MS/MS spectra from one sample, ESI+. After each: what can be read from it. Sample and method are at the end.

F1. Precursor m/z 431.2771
69.070,"250" (C5H9+)
81.070,"437" (C6H9+)
95.086,"329" (C7H11+)
97.029,"270" (C5H5O2+)
97.101,"293" (C7H13+)
107.086,"259" (C8H11+)
109.102,"262" (C8H13+)
123.044,"552" (C7H7O2+)
134.028,"246"
135.117,"242" (C10H15+)
147.117,"260" (C11H15+)
159.117,"310" (C12H15+)
163.076,"309" (C10H11O2+)
337.253,"272" (C24H33O+ (H7NaO4 lost))
355.264,"999" (C24H35O2+ (H5NaO3 lost))
373.275,"383" (C24H37O3+ (H3NaO2 lost))
413.200,"252"
431.277,"670" (precursor)
Result: C24H40NaO5+; most likely C24H40O5 as [M+Na]+. No structure assigned. (p = 1.00). Eluted at 4.0 min.
Candidates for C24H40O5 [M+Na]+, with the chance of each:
Muricholic acid, CC(CCC(=O)O)C1CCC2C3C(O)C(O)C4CC(O)CCC4(C)C3CCC12C (0.22)
3alpha,11beta,12beta-Trihydroxy-5beta-cholan-24-oic Acid, CC(CCC(=O)O)C1CCC2C3CCC4CC(O)CCC4(C)C3C(O)C(O)C12C (0.14)
cholic acid, CC(CCC(=O)O)C1CCC2C3C(O)CC4CC(O)CCC4(C)C3CC(O)C12C (0.07)
3beta,5alpha,6beta-Trihydroxycholan-24-oic Acid, CC(CCC(=O)O)C1CCC2C3CC(O)C4(O)CC(O)CCC4(C)C3CCC12C (0.06)
3alpha,7beta,21chi-Trihydroxy-5beta-cholan-24-oic Acid, CC12CCC(O)CC1CC(O)C1C2CCC2(C)C(C(CO)CCC(=O)O)CCC12 (0.06)
none of these (0.45)

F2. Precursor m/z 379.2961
67.055,"157" (C5H7+)
69.070,"83" (C5H9+)
72.081,"575" (C4H10N+)
81.070,"165" (C6H9+)
109.102,"98" (C8H13+)
147.081,"128" (C10H11O+)
151.076,"94" (C9H11O2+)
163.076,"115" (C10H11O2+)
175.076,"115" (C11H11O2+)
245.190,"145" (C17H25O+)
255.175,"85"
273.185,"122"
290.212,"118" (C18H28NO2+ (C4H11NO lost))
344.259,"434" (C22H34NO2+ (H2O + NH3 lost))
345.263,"117"
361.286,"999" (C22H37N2O2+ (H2O lost))
362.289,"268"
379.296,"375" (precursor)
Result: C22H39N2O3+; most likely C22H38N2O3 as [M+H]+. No structure assigned. (p = 0.88). Eluted at 4.0 min.

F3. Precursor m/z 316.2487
60.081,"121" (C3H10N+)
81.070,"27" (C6H9+)
85.029,"999" (C4H5O2+)
86.032,"44"
95.086,"35" (C7H11+)
144.103,"25" (C7H14NO2+)
155.143,"41" (C10H19O+)
257.175,"87" (C14H25O4+ (C3H9N lost))
316.249,"363" (precursor)
Result: C17H33NO4, seen as [M+H]+: CAR 10:0. Eluted at 4.0 min.

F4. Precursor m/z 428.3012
60.081,"301" (C3H10N+)
67.055,"70" (C5H7+)
81.070,"114" (C6H9+)
85.029,"970" (C4H5O2+)
93.070,"111" (C7H9+)
95.086,"95" (C7H11+)
107.086,"91" (C8H11+)
119.086,"71" (C9H11+)
121.102,"240" (C9H13+)
133.102,"98" (C10H13+)
135.117,"118" (C10H15+)
137.097,"90" (C9H13O+)
144.102,"77" (C7H14NO2+)
147.117,"88" (C11H15+)
213.164,"85" (C16H21+)
249.185,"271" (C16H25O2+)
351.217,"71" (C20H31O5+ (C3H11NO lost))
428.301,"999" (precursor)
Result: Level 3: CAR 16:2;O2 | C23H41NO6 | [M+H]+. Eluted at 4.1 min.

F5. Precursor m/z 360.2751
67.055,"435" (C5H7+)
69.070,"409" (C5H9+)
71.050,"999" (C4H7O+)
79.055,"462" (C6H7+)
81.070,"702" (C6H9+)
93.070,"807" (C7H9+)
95.086,"563" (C7H11+)
97.101,"313" (C7H13+)
107.086,"697" (C8H11+)
109.102,"522" (C8H13+)
121.102,"833" (C9H13+)
125.097,"401" (C8H13O+)
133.102,"328" (C10H13+)
153.128,"317" (C10H17O+)
173.118,"786" (C9H17O3+)
189.113,"394" (C9H17O4+)
227.165,"522" (C13H23O3+)
275.201,"879" (C18H27O2+ (CH11NO3 lost))
Result: Ion formula C19H38NO5+; adduct and structure open. (p = 1.00). Eluted at 4.1 min.

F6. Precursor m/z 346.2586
67.055,"272" (C5H7+)
81.070,"410" (C6H9+)
83.086,"248" (C6H11+)
93.070,"209" (C7H9+)
95.086,"356" (C7H11+)
97.101,"211" (C7H13+)
107.086,"229" (C8H11+)
109.102,"550" (C8H13+)
119.086,"224" (C9H11+)
125.097,"217" (C8H13O+)
133.102,"203" (C10H13+)
155.107,"389" (C9H15O2+)
173.118,"999" (C9H17O3+)
189.113,"213" (C9H17O4+)
211.134,"290"
229.052,"185"
275.201,"454" (C18H27O2+ (H9NO3 lost))
293.212,"500" (C18H29O3+ (2 H2O + NH3 lost))
Result: C18H36NO5+; most likely C18H32O5 as [M+NH4]+. No structure assigned. (p = 0.94). Eluted at 4.1 min.

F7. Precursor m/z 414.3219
60.081,"165" (C3H10N+)
67.055,"34"
69.070,"57" (C5H9+)
81.070,"68" (C6H9+)
83.086,"49" (C6H11+)
85.029,"999" (C4H5O2+)
86.032,"44"
95.086,"59" (C7H11+)
97.101,"36"
109.102,"37"
118.087,"108" (C5H12NO2+)
119.086,"42" (C9H11+)
133.102,"37"
144.102,"42" (C7H14NO2+)
161.133,"34"
175.149,"37"
221.154,"53" (C14H21O2+)
414.322,"476" (precursor)
Result: Level 3: CAR 16:1;O | C23H43NO5 | [M+H]+. The places of the oxygens and of any double bond are not determined. Eluted at 4.1 min.

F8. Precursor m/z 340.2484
69.070,"39"
81.070,"66" (C6H9+)
85.029,"36"
85.065,"23"
93.070,"34"
95.049,"24"
95.086,"65" (C7H11+)
107.086,"30"
109.065,"87" (C7H9O+)
109.102,"40"
111.081,"52" (C7H11O+)
121.102,"36"
147.118,"22"
149.133,"24"
276.233,"34"
322.238,"999" (C19H32NO3+ (H2O lost))
323.242,"244"
340.249,"185" (precursor)
Result: C19H34NO4+; most likely C19H33NO4 as [M+H]+. No structure assigned. (p = 0.90). Eluted at 4.1 min.

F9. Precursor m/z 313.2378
67.055,"406" (C5H7+)
71.086,"522" (C5H11+)
81.070,"449" (C6H9+)
83.086,"213" (C6H11+)
93.070,"336" (C7H9+)
95.086,"342" (C7H11+)
97.102,"224" (C7H13+)
99.081,"440" (C6H11O+)
107.086,"276" (C8H11+)
109.102,"372" (C8H13+)
121.102,"256" (C9H13+)
135.117,"266" (C10H15+)
141.128,"790" (C9H17O+)
169.123,"329" (C10H17O2+)
248.901,"231"
277.217,"675" (C18H29O2+ (2 H2O lost))
295.227,"999" (C18H31O3+ (H2O lost))
296.231,"231"
Result: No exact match. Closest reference: FA 18:3;O ([M+H]+ 295.2268), shifted by +18.0106 (+H2O). 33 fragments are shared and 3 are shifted. That gives C18H33O4+. Treat the relationship as a lead only. Eluted at 4.1 min.

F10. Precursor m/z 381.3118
69.070,"160" (C5H9+)
70.066,"69" (C4H8N+)
72.081,"578" (C4H10N+)
81.070,"56" (C6H9+)
83.086,"65" (C6H11+)
95.086,"61" (C7H11+)
151.076,"164" (C9H11O2+)
163.076,"177" (C10H11O2+)
175.112,"70" (C12H15O+)
247.206,"61" (C17H27O+)
257.190,"65"
275.201,"154"
292.227,"257" (C18H30NO2+ (C4H11NO lost))
346.275,"495" (C22H36NO2+ (H2O + NH3 lost))
347.278,"133"
363.301,"999" (C22H39N2O2+ (H2O lost))
364.305,"282"
381.312,"287" (precursor)
Result: C22H41N2O3+; most likely C22H40N2O3 as [M+H]+. No structure assigned. (p = 0.94). Eluted at 4.1 min.

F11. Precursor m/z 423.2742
81.070,"198" (C6H9+)
93.070,"268" (C7H9+)
95.086,"386" (C7H11+)
105.070,"164" (C8H9+)
107.086,"206" (C8H11+)
109.102,"176" (C8H13+)
121.102,"172" (C9H13+)
133.102,"177" (C10H13+)
135.117,"182" (C10H15+)
145.102,"181" (C11H13+)
147.117,"167" (C11H15+)
159.117,"155" (C12H15+)
341.248,"270" (C23H33O2+ (CH6O4 lost))
351.232,"174" (C24H31O2+ (H8O4 lost))
353.248,"192"
371.259,"161"
405.264,"999" (C24H37O5+ (H2O lost))
406.268,"337"
Result: C24H39O6+; most likely C24H38O6 as [M+H]+. No structure assigned. (p = 0.95). Eluted at 4.2 min.

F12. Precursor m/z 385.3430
67.055,"46" (C5H7+)
69.070,"40" (C5H9+)
70.065,"43" (C4H8N+)
72.081,"521" (C4H10N+)
81.070,"87" (C6H9+)
93.070,"48" (C7H9+)
95.086,"109" (C7H11+)
98.060,"44" (C5H8NO+)
107.086,"44" (C8H11+)
109.102,"57" (C8H13+)
121.102,"62" (C9H13+)
135.117,"46" (C10H15+)
332.295,"38"
350.306,"691" (C22H40NO2+ (H2O + NH3 lost))
351.309,"197"
367.332,"999" (C22H43N2O2+ (H2O lost))
368.336,"283"
385.343,"219" (precursor)
Result: C22H45N2O3+; most likely C22H44N2O3 as [M+H]+. No structure assigned. (p = 0.98). Eluted at 4.2 min.

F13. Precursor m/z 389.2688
81.070,"347" (C6H9+)
95.086,"337" (C7H11+)
107.086,"251" (C8H11+)
121.102,"257" (C9H13+)
133.102,"293" (C10H13+)
135.117,"284" (C10H15+)
145.102,"263" (C11H13+)
147.117,"398" (C11H15+)
157.101,"294" (C12H13+)
159.117,"428" (C12H15+)
161.133,"264" (C12H17+)
335.237,"451" (C24H31O+ (3 H2O lost))
353.248,"999" (C24H33O2+ (2 H2O lost))
354.251,"321"
355.264,"667"
371.258,"456" (C24H35O3+ (H2O lost))
373.274,"263"
389.269,"799" (precursor)
Result: Ion formula C24H37O4+; adduct and structure open. (p = 1.00). Eluted at 4.2 min.

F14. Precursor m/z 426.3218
107.086,"95" (C8H11+)
119.086,"61" (C9H11+)
133.102,"84" (C10H13+)
145.102,"90" (C11H13+)
147.117,"121" (C11H15+)
159.117,"107" (C12H15+)
161.133,"118" (C12H17+)
207.139,"63"
213.164,"119" (C16H21+)
231.175,"81"
245.154,"65"
247.170,"106"
261.185,"74"
337.253,"87" (C24H33O+ (H11NO4 lost))
355.264,"999" (C24H35O2+ (H9NO3 lost))
356.267,"296"
373.274,"863" (C24H37O3+ (2 H2O + NH3 lost))
374.278,"263"
Result: cholic acid, C24H40O5, [M+NH4]+, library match (level 2). SMILES CC(CCC(=O)O)C1CCC2C3C(O)CC4CC(O)CCC4(C)C3CC(O)C12C. Eluted at 4.2 min.

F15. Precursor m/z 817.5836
107.086,"47" (C8H11+)
133.102,"52" (C10H13+)
145.102,"56" (C11H13+)
147.117,"73" (C11H15+)
159.117,"73" (C12H15+)
161.133,"55" (C12H17+)
199.149,"44" (C15H19+)
213.164,"76" (C16H21+)
245.154,"62" (C16H21O2+)
247.170,"86" (C16H23O2+)
259.170,"38"
261.185,"54" (C17H25O2+)
319.242,"57" (C24H31+)
337.253,"86" (C24H33O+)
355.264,"979" (C24H35O2+)
356.267,"229"
373.274,"999" (C24H37O3+)
374.278,"270"
Result: Ion formula C48H81O10+; adduct and structure open. (p = 1.00). Eluted at 4.2 min.
Candidates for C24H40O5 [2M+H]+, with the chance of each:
cholic acid, CC(CCC(=O)O)C1CCC2C3C(O)CC4CC(O)CCC4(C)C3CC(O)C12C (0.30)
none of these (0.70)

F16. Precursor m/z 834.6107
86.097,"35"
145.102,"23"
147.117,"32"
159.117,"39"
213.165,"43" (C16H21+)
227.180,"25"
245.154,"49" (C16H21O2+)
247.170,"41" (C16H23O2+)
261.186,"25"
319.242,"41" (C24H31+)
337.254,"56" (C24H33O+)
355.264,"999" (C24H35O2+)
356.267,"264"
373.274,"875" (C24H37O3+)
374.278,"212"
391.285,"43" (C24H39O4+)
426.322,"105" (C24H44NO5+)
427.324,"23"
Result: Ion formula C48H84NO10+; adduct and structure open. (p = 0.95). Eluted at 4.2 min.

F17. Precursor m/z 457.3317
81.070,"569" (C6H9+)
95.086,"999" (C7H11+)
107.086,"605" (C8H11+)
109.102,"607" (C8H13+)
119.086,"732" (C9H11+)
121.102,"695" (C9H13+)
133.102,"538" (C10H13+)
135.117,"491" (C10H15+)
145.102,"558" (C11H13+)
147.117,"579" (C11H15+)
149.133,"648" (C11H17+)
159.117,"627" (C12H15+)
161.133,"574" (C12H17+)
173.133,"718" (C13H17+)
175.149,"459" (C13H19+)
187.149,"797" (C14H19+)
191.144,"549" (C13H19O+)
201.165,"694" (C15H21+)
Result: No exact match. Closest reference: Asiatic Acid, CC1CCC2(C(=O)O)CCC3(C)C(=CCC4C5(C)CC(O)C(O)C(C)(CO)C5CCC43C)C2C1C ([M+H-H2O]+ 471.3469), shifted by -14.0157 (-CH2). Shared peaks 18, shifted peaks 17. Ion formula C29H45O4+. Treat the relationship as a lead only. Eluted at 4.2 min.

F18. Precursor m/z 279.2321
67.055,"692" (C5H7+)
81.070,"954" (C6H9+)
91.054,"625" (C7H7+)
92.058,"159"
95.086,"999" (C7H11+)
105.070,"499" (C8H9+)
106.074,"150"
107.086,"159" (C8H11+)
109.102,"549" (C8H13+)
117.070,"329" (C9H9+)
118.074,"155"
121.102,"212" (C9H13+)
123.117,"241" (C9H15+)
135.117,"167" (C10H15+)
161.133,"150" (C12H17+)
233.133,"285"
234.136,"374"
279.232,"263" (precursor)
Result: The ion is best explained as C18H31O2+. Eluted at 4.2 min.

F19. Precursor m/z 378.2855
67.055,"132" (C5H7+)
81.070,"251" (C6H9+)
95.086,"229" (C7H11+)
109.102,"162" (C8H13+)
121.102,"197" (C9H13+)
131.086,"126" (C10H11+)
133.102,"148" (C10H13+)
147.117,"126" (C11H15+)
149.097,"127" (C10H13O+)
167.107,"128" (C10H15O2+)
257.190,"186"
275.201,"933" (C18H27O2+)
276.204,"204"
289.217,"137" (C19H29O2+ (H11NO4 lost))
293.212,"999" (C18H29O3+ (CH11NO3 lost))
294.215,"232"
307.227,"282" (C19H31O3+ (H9NO3 lost))
325.238,"352" (C19H33O4+ (2 H2O + NH3 lost))
Result: C19H40NO6+; most likely C19H36O6 as [M+NH4]+. No structure assigned. (p = 0.99). Eluted at 4.3 min.

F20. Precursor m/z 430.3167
60.081,"214" (C3H10N+)
81.070,"53" (C6H9+)
83.086,"42" (C6H11+)
85.029,"999" (C4H5O2+)
86.032,"43"
95.086,"74" (C7H11+)
109.102,"55" (C8H13+)
121.102,"50" (C9H13+)
123.117,"31"
135.117,"54" (C10H15+)
144.102,"57" (C7H14NO2+)
149.133,"38"
205.196,"60" (C15H25+)
223.206,"63" (C15H27O+)
287.222,"250" (C16H31O4+)
288.226,"43"
353.232,"33"
430.317,"765" (precursor)
Result: [M+H]+ of CAR 16:1;O2, C23H43NO6 (rule-based lipid annotation). The places of the oxygens and of any double bond are not determined. Eluted at 4.3 min.

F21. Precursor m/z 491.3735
81.070,"799" (C6H9+)
95.086,"993" (C7H11+)
107.086,"808" (C8H11+)
109.102,"613" (C8H13+)
119.086,"776" (C9H11+)
121.102,"819" (C9H13+)
133.102,"813" (C10H13+)
135.117,"500" (C10H15+)
145.102,"633" (C11H13+)
147.117,"629" (C11H15+)
149.133,"643" (C11H17+)
159.117,"956" (C12H15+)
161.133,"999" (C12H17+)
173.133,"766" (C13H17+)
175.149,"795" (C13H19+)
189.164,"684" (C14H21+)
201.165,"595" (C15H21+)
397.311,"550" (C27H41O2+ (C3H10O3 lost))
Result: Ion formula C30H51O5+; adduct and structure open. (p = 1.00). Eluted at 4.3 min.

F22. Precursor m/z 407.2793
81.070,"347" (C6H9+)
93.070,"373" (C7H9+)
95.086,"663" (C7H11+)
105.070,"228" (C8H9+)
107.086,"389" (C8H11+)
109.102,"368" (C8H13+)
121.102,"302" (C9H13+)
126.023,"674"
135.117,"261" (C10H15+)
145.102,"238" (C11H13+)
159.117,"268" (C12H15+)
169.026,"242"
335.238,"490" (C24H31O+ (H8O4 lost))
343.264,"349" (C23H35O2+ (CH2O2 + H2O lost))
353.248,"999" (C24H33O2+ (3 H2O lost))
354.251,"305"
371.259,"331" (C24H35O3+ (2 H2O lost))
407.280,"459" (precursor)
Result: C24H39O5+; most likely C24H38O5 as [M+H]+. No structure assigned. Class: Steroids and steroid derivatives. (p = 0.93). Eluted at 4.3 min.

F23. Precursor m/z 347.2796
67.055,"427" (C5H7+)
69.070,"186" (C5H9+)
81.070,"750" (C6H9+)
83.086,"137" (C6H11+)
93.070,"171" (C7H9+)
95.086,"807" (C7H11+)
107.086,"155" (C8H11+)
109.102,"541" (C8H13+)
121.102,"261" (C9H13+)
123.117,"297" (C9H15+)
135.117,"236" (C10H15+)
137.133,"144" (C10H17+)
147.117,"152" (C11H15+)
161.133,"157" (C12H17+)
243.211,"154" (C18H27+)
261.222,"344" (C18H29O+ (CH10O4 lost))
279.232,"999" (C18H31O2+ (CH8O3 lost))
280.236,"219"
Result: C19H39O5+; most likely C19H38O5 as [M+H]+. No structure assigned. (p = 0.98). Eluted at 4.3 min.
Candidates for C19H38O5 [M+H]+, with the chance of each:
methyl 9,10,18-trihydroxyoctadecanoate, COC(=O)CCCCCCCC(O)C(O)CCCCCCCCO (0.04)
9,18-dihydroxy-10-methoxyoctadecanoic acid, COC(CCCCCCCCO)C(O)CCCCCCCC(=O)O (0.04)
10,18-dihydroxy-9-methoxyoctadecanoic acid, COC(CCCCCCCC(=O)O)C(O)CCCCCCCCO (0.04)
none of these (0.88)

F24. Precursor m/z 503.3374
81.070,"495" (C6H9+)
95.086,"999" (C7H11+)
107.086,"764" (C8H11+)
109.102,"733" (C8H13+)
119.086,"595" (C9H11+)
121.102,"748" (C9H13+)
133.102,"580" (C10H13+)
145.102,"550" (C11H13+)
147.117,"694" (C11H15+)
159.117,"730" (C12H15+)
161.133,"834" (C12H17+)
173.133,"860" (C13H17+)
175.149,"787" (C13H19+)
187.149,"845" (C14H19+)
201.165,"692" (C15H21+)
233.154,"712"
421.310,"602" (C29H41O2+ (CH6O4 lost))
439.322,"501" (C29H43O3+ (CH2O2 + H2O lost))
Result: [M+H]+ of C30H46O6. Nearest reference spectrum ilexgeninA, CC1CCC2(C(=O)O)CCC3(C)C(=CCC4C5(C)CCC(O)C(C)(C(=O)O)C5CCC43C)C2C1(C)O; the fit is partial, so an isomer is as likely. Eluted at 4.4 min.

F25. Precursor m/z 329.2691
67.055,"344" (C5H7+)
69.070,"169" (C5H9+)
81.070,"586" (C6H9+)
85.029,"686" (C4H5O2+)
93.070,"190" (C7H9+)
95.086,"721" (C7H11+)
107.086,"219" (C8H11+)
109.102,"488" (C8H13+)
121.102,"275" (C9H13+)
123.117,"207" (C9H15+)
135.117,"284" (C10H15+)
137.060,"305" (C8H9O2+)
147.117,"188" (C11H15+)
261.222,"289" (C18H29O+ (CH8O3 lost))
277.180,"402"
277.217,"199" (C18H29O2+ (CH8O2 lost))
279.232,"999" (C18H31O2+ (CH6O2 lost))
280.236,"208"
Result: C19H37O4+; most likely C19H36O4 as [M+H]+. No structure assigned. (p = 0.73). Eluted at 4.4 min.

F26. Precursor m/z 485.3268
81.070,"420" (C6H9+)
95.086,"898" (C7H11+)
107.086,"720" (C8H11+)
109.102,"581" (C8H13+)
119.086,"695" (C9H11+)
121.102,"632" (C9H13+)
133.102,"540" (C10H13+)
145.102,"740" (C11H13+)
147.117,"622" (C11H15+)
159.117,"887" (C12H15+)
161.133,"615" (C12H17+)
173.133,"999" (C13H17+)
175.149,"864" (C13H19+)
187.149,"989" (C14H19+)
189.165,"399" (C14H21+)
201.165,"925" (C15H21+)
233.154,"487" (C15H21O2+)
421.311,"416" (C29H41O2+ (CH2O2 + H2O lost))
Result: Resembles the [M+H-H2O]+ spectrum of Asiatic Acid (CC1CCC2(C(=O)O)CCC3(C)C(=CCC4C5(C)CC(O)C(O)C(C)(CO)C5CCC43C)C2C1C, m/z 471.3469); the precursor differs by +O -H2. (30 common, 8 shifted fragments) Ion formula C30H45O5+. Most simply CH2 oxidized to a carbonyl, position undetermined. The formula is firmer than the structure. Eluted at 4.4 min.

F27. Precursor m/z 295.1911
67.055,"168" (C5H7+)
69.070,"109" (C5H9+)
81.070,"257" (C6H9+)
93.070,"148" (C7H9+)
95.086,"205" (C7H11+)
107.086,"141" (C8H11+)
109.102,"159" (C8H13+)
111.044,"130" (C6H7O2+)
121.102,"179" (C9H13+)
135.117,"147" (C10H15+)
137.060,"999" (C8H9O2+)
138.064,"105"
147.117,"128" (C11H15+)
231.175,"115" (C16H23O+ (CH2O2 + H2O lost))
249.185,"124" (C16H25O2+ (CH2O2 lost))
277.180,"375" (C17H25O3+ (H2O lost))
277.217,"241"
295.191,"123" (precursor)
Result: Ion formula C17H27O4+; adduct and structure open. (p = 0.99). Eluted at 4.4 min.

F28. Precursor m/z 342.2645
60.081,"120" (C3H10N+)
67.055,"28"
69.070,"25"
81.070,"48" (C6H9+)
85.029,"999" (C4H5O2+)
86.032,"40"
93.070,"24"
95.086,"42" (C7H11+)
97.065,"22"
97.101,"23"
107.086,"35"
109.102,"22"
121.102,"33"
144.102,"30"
163.148,"50" (C12H19+)
181.159,"34"
283.191,"54" (C16H27O4+ (C3H9N lost))
342.264,"369" (precursor)
Result: Lipid: CAR 12:1 (C19H35NO4, [M+H]+). Eluted at 4.4 min.

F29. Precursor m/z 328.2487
67.055,"246" (C5H7+)
69.070,"526" (C5H9+)
79.055,"194" (C6H7+)
81.070,"351" (C6H9+)
83.086,"278" (C6H11+)
85.029,"202" (C4H5O2+)
93.070,"198" (C7H9+)
95.086,"290" (C7H11+)
97.101,"715" (C7H13+)
107.086,"939" (C8H11+)
109.102,"202" (C8H13+)
125.097,"888" (C8H13O+)
133.102,"233" (C10H13+)
147.117,"209" (C11H15+)
149.096,"227" (C10H13O+)
189.113,"968" (C9H17O4+)
275.201,"999" (C18H27O2+ (2 H2O + NH3 lost))
276.204,"202"
Result: Ion formula C18H34NO4+; adduct and structure open. (p = 1.00). Eluted at 4.4 min.

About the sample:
Source: Mus musculus
Instrument: Q-Exactive
Study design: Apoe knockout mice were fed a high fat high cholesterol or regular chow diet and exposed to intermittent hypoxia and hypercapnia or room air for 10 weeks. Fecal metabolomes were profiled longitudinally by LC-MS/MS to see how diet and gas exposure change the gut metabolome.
Genotype: Apoe knockout
Material: feces
Dataset: ApoEKO IHC mousegut
Accession: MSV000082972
